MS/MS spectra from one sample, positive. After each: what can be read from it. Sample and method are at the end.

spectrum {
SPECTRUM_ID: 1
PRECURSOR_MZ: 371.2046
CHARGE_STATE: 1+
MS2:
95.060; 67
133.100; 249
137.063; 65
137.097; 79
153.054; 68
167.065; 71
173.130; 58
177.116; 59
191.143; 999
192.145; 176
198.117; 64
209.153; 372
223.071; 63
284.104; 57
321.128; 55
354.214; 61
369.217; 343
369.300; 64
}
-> Ion formula C19H31O7+; adduct and structure open. Observed at 181 s.
Annotated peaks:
209.153 C13H21O2+
191.143 C13H19O+
153.054 C8H9O3+
137.097 C9H13O+
133.100 C10H13+

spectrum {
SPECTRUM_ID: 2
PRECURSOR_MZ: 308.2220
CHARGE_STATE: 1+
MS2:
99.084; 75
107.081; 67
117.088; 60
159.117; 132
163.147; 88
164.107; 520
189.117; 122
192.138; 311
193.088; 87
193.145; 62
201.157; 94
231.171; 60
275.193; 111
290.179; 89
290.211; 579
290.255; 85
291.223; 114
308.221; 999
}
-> C18H30NO3+; most likely C18H29NO3 as [M+H]+. No structure assigned. Observed at 342 s.
Ranked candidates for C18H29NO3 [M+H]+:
O=C(O)CC1(CN2CC3(CCCCC3)CC2=O)CCCCC1: 38%
not listed: 62%
Annotated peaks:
308.221 C18H30NO3+ precursor
290.211 C18H28NO2+
192.138 C12H18NO+
164.107 C10H14NO+
163.147 C12H19+
159.117 C12H15+

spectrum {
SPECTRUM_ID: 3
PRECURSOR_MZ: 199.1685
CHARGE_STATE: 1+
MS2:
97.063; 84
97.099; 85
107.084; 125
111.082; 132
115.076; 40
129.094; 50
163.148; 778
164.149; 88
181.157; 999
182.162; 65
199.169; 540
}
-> Ion formula C12H23O2+; adduct and structure open. Observed at 347 s.
Annotated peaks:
199.169 C12H23O2+ precursor
181.157 C12H21O+
163.148 C12H19+
115.076 C6H11O2+
107.084 C8H11+
97.063 C6H9O+

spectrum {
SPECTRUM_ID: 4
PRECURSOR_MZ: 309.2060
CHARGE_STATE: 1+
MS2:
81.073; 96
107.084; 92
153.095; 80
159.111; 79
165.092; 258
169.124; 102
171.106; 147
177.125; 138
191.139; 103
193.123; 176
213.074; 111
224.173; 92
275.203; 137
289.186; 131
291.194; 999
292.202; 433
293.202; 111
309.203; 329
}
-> Ion formula C18H29O4+; adduct and structure open. Observed at 350 s.
Annotated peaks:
309.203 C18H29O4+ precursor
291.194 C18H27O3+
193.123 C12H17O2+
165.092 C10H13O2+

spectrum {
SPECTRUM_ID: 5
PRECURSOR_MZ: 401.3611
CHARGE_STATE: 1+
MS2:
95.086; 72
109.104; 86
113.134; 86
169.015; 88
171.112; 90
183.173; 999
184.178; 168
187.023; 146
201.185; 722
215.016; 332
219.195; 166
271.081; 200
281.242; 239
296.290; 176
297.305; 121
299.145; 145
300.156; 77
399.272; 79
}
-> Ion formula C24H49O4+; adduct and structure open. Observed at 378 s.
Annotated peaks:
219.195 C12H27O3+
201.185 C12H25O2+
183.173 C12H23O+
95.086 C7H11+

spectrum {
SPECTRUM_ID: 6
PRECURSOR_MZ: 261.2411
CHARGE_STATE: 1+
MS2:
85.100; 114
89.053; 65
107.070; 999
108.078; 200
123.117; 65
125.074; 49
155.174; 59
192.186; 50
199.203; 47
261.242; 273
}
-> C15H33O3+; most likely C15H32O3 as [M+H]+. No structure assigned. Observed at 380 s.
Ranked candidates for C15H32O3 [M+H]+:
2-(2-undecoxyethoxy)ethanol, CCCCCCCCCCCOCCOCCO: 32%
2-(2-undecan-2-yloxyethoxy)ethanol, CCCCCCCCCC(C)OCCOCCO: 4%
not listed: 64%
Annotated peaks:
261.242 C15H33O3+ precursor
123.117 C9H15+
107.070 C4H11O3+
85.100 C6H13+

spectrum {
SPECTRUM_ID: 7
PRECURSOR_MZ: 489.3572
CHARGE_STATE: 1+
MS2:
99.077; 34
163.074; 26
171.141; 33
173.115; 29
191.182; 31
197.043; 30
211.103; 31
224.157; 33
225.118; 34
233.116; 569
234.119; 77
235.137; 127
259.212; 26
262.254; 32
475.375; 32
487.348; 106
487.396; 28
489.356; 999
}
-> Ion formula C30H49O5+; adduct and structure open. Observed at 504 s.
Annotated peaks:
489.356 C30H49O5+ precursor
233.116 C14H17O3+
197.043 C9H9O5+
163.074 C10H11O2+

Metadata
Organism: Homo sapiens
MS platform: maXis
Preparation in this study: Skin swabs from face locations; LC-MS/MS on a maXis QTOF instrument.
Treatment: Colgate facial cleanser
Material: facial skin swab
Time: day 1, 24 hours after first use
Project: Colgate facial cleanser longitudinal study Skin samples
Keywords: Facial cleanser, skin, temporal
